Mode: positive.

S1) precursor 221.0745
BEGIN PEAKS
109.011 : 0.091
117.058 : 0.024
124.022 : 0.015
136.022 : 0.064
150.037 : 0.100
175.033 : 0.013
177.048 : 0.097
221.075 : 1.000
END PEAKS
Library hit: 2-(4-Morpholinyl)benzothiazole; C11H12N2OS; [M+H]+; c1ccc2sc(N3CCOCC3)nc2c1. Stereochemistry is not determined. Belongs to Benzothiazoles. tR 3.3 min.
Fragment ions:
  109.011 C6H5S+
  117.058 C8H7N+•
  124.022 C6H6NS+ (C5H7NO lost)
  136.022 C7H6NS+ (C4H7NO lost)
  150.037 C8H8NS+ (C3H5NO lost)
  175.033 C9H7N2S+ (C2H6O lost)
  177.048 C9H9N2S+ (C2H4O lost)
  221.075 C11H13N2OS+ (precursor)

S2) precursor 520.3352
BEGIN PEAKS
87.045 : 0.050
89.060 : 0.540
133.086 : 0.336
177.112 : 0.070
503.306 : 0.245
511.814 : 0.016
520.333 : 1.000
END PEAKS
[M+NH4]+, C22H46O12, OCCOCCOCCOCCOCCOCCOCCOCCOCCOCCOCCO, undecaethylene glycol [level 2]. (Organic oxygen compounds / Organooxygen compounds). tR 3.3 min.
Fragment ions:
  87.045 C4H7O2+
  89.060 C4H9O2+
  133.086 C6H13O3+
  177.112 C8H17O4+
  503.306 C22H47O12+ (NH3 lost)
  520.333 C22H50NO12+ (precursor)

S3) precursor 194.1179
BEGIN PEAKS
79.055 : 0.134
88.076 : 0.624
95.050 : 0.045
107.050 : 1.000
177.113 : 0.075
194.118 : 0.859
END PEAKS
Ion C11H16NO2+, likely [M+H]+ of C11H15NO2; structure open. Confidence 0.95. tR 3.2 min.
Fragment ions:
  79.055 C6H7+
  88.076 C4H10NO+
  95.050 C6H7O+ (C5H9NO lost)
  107.050 C7H7O+ (C4H9NO lost)
  194.118 C11H16NO2+ (precursor)
Ranked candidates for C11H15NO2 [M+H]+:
  2-(morpholin-4-ylmethyl)phenol, Oc1ccccc1CN1CCOCC1 14%
  none of these 86%

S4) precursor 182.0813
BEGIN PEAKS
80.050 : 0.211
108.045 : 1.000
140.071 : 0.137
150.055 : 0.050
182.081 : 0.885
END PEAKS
Ion C9H12NO3+, likely [M+H]+ of C9H11NO3; structure open. Confidence 0.81. tR 3.7 min.
Fragment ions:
  80.050 C5H6N+
  108.045 C6H6NO+ (C3H6O2 lost)
  140.071 C7H10NO2+ (C2H2O lost)
  150.055 C8H8NO2+ (CH4O lost)
  182.081 C9H12NO3+ (precursor)

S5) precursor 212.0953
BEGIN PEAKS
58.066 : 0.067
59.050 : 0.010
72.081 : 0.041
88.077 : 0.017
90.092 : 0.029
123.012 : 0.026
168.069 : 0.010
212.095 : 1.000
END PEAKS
The ion is C7H18NO4S+. Confidence 1.00. tR 4.1 min.
Fragment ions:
  58.066 C3H8N+
  59.050 C3H7O+
  72.081 C4H10N+
  88.077 C4H10NO+
  90.092 C4H12NO+
  123.012 C3H7O3S+ (C4H11NO lost)
  168.069 C5H14NO3S+ (C2H4O lost)
  212.095 C7H18NO4S+ (precursor)

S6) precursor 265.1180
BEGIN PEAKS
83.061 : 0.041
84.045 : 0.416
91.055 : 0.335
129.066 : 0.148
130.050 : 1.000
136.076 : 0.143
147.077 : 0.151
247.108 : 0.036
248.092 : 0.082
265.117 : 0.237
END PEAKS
C13H16N2O4, seen as [M+H]+; assigned to Phenylacetylglutamine, NC(=O)CCC(NC(=O)Cc1ccccc1)C(=O)O. Class: Carboxylic acids and derivatives. Confidence 0.96. tR 3.9 min.
Fragment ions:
  83.061 C4H7N2+
  84.045 C4H6NO+
  91.055 C7H7+ benzyl/tropylium
  129.066 C5H9N2O2+
  130.050 C5H8NO3+
  136.076 C8H10NO+
  147.077 C5H11N2O3+
  248.092 C13H14NO4+ (NH3 lost)
  265.117 C13H17N2O4+ (precursor)
Ranked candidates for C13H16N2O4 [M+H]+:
  Phenylacetylglutamine, NC(=O)CCC(NC(=O)Cc1ccccc1)C(=O)O 96%
  none of these 4%

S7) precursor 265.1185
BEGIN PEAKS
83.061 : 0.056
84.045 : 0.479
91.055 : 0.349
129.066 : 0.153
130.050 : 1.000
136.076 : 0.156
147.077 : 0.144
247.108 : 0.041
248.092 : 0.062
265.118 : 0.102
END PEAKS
Level 2: Phenylacetylglutamine | C13H16N2O4 | [M+H]+ | C(C(O)=NC(CCC(=N)O)C(=O)O)c1ccccc1 No standard was run, so an isomer is possible. (Organic acids and derivatives / Carboxylic acids and derivatives). tR 4.5 min.
Fragment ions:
  83.061 C4H7N2+
  84.045 C4H6NO+
  91.055 C7H7+ benzyl/tropylium
  129.066 C5H9N2O2+
  130.050 C5H8NO3+
  136.076 C8H10NO+
  147.077 C5H11N2O3+
  247.108 C13H15N2O3+ (H2O lost)
  248.092 C13H14NO4+ (NH3 lost)
  265.118 C13H17N2O4+ (precursor)

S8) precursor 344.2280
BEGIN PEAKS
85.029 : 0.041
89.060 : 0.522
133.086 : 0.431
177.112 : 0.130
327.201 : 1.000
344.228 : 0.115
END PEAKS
C14H30O8, seen as [M+NH4]+; assigned to heptaethylene glycol, OCCOCCOCCOCCOCCOCCOCCO. Class: Organooxygen compounds. Confidence 0.94. tR 3.5 min.
Fragment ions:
  85.029 C4H5O2+
  89.060 C4H9O2+
  133.086 C6H13O3+
  177.112 C8H17O4+
  327.201 C14H31O8+ (NH3 lost)
  344.228 C14H34NO8+ (precursor)
Ranked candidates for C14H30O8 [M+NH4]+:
  heptaethylene glycol, OCCOCCOCCOCCOCCOCCOCCO 94%
  none of these 6%

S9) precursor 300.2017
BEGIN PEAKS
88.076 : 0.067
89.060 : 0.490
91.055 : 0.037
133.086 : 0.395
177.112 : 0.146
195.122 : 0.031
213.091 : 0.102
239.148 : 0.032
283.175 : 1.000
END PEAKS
C12H26O7, seen as [M+NH4]+; assigned to Hexaethylene glycol, OCCOCCOCCOCCOCCOCCO. Class: Organooxygen compounds. Confidence 0.92. tR 3.5 min.
Fragment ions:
  89.060 C4H9O2+
  133.086 C6H13O3+
  283.175 C12H27O7+ (NH3 lost)
Ranked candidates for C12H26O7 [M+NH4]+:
  Hexaethylene glycol, OCCOCCOCCOCCOCCOCCO 92%
  none of these 8%

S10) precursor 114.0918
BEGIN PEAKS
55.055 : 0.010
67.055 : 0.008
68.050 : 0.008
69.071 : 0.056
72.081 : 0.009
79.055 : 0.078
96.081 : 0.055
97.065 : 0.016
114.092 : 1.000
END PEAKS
The ion is C6H12NO+. Confidence 1.00. tR 3.7 min.
Fragment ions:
  55.055 C4H7+ (C2H5NO lost)
  67.055 C5H7+ (CH5NO lost)
  68.050 C4H6N+ (C2H6O lost)
  69.071 C5H9+ (CH3NO lost)
  72.081 C4H10N+ (C2H2O lost)
  79.055 C6H7+ (H2O + NH3 lost)
  96.081 C6H10N+ (H2O lost)
  97.065 C6H9O+ (NH3 lost)
  114.092 C6H12NO+ (precursor)

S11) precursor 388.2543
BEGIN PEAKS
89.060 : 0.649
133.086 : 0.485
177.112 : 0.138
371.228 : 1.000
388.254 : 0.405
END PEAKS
C16H34O9, seen as [M+NH4]+; assigned to Octaethylene glycol, OCCOCCOCCOCCOCCOCCOCCOCCO. Class: Organooxygen compounds. Confidence 0.92. tR 3.4 min.
Fragment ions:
  89.060 C4H9O2+
  133.086 C6H13O3+
  177.112 C8H17O4+
  371.228 C16H35O9+ (NH3 lost)
  388.254 C16H38NO9+ (precursor)
Ranked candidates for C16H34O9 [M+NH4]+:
  Octaethylene glycol, OCCOCCOCCOCCOCCOCCOCCOCCO 92%
  none of these 8%

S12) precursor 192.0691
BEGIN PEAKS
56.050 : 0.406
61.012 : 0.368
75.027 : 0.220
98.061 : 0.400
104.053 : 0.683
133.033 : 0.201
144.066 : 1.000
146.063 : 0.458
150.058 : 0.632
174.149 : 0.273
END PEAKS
Putatively N-acetyl-dl-methionine (C7H13NO3S, [M+H]+): CSCCC(NC(C)=O)C(=O)O Could also be CCCC(=O)NC(CS)C(=O)O. Compound class: Organic acids and derivatives > Carboxylic acids and derivatives. tR 4.0 min.
Fragment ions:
  56.050 C3H6N+
  61.012 C2H5S+
  98.061 C5H8NO+ (C2H6O2S lost)
  104.053 C4H10NS+ (C3H4O3 lost)
  133.033 C5H9O2S+ (C2H5NO lost)
  144.066 C6H10NO3+ (CH4S lost)
  146.063 C6H12NOS+ (CH2O2 lost)
  150.058 C5H12NO2S+ (C2H2O lost)

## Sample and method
Species: Homo sapiens
MS platform: Thermo Q Exactive HF hybrid Orbitrap
Study design: Global polar stool metabolomics in children at high risk of peanut allergy, comparing those who developed peanut allergy with those who stayed tolerant. Stool was sampled in infancy and again in mid-childhood from the same children.
Clinical group: not peanut allergic (tolerant)
Time: infancy
Material: feces
Sample: chromatography: HILIC; SeQuant ZIC-pHILIC (150 x 2.1 mm,5um); allergic infant: Tolerant infant
Project: Stool global metabolite levels in peanut allergy (Part 2)
Repository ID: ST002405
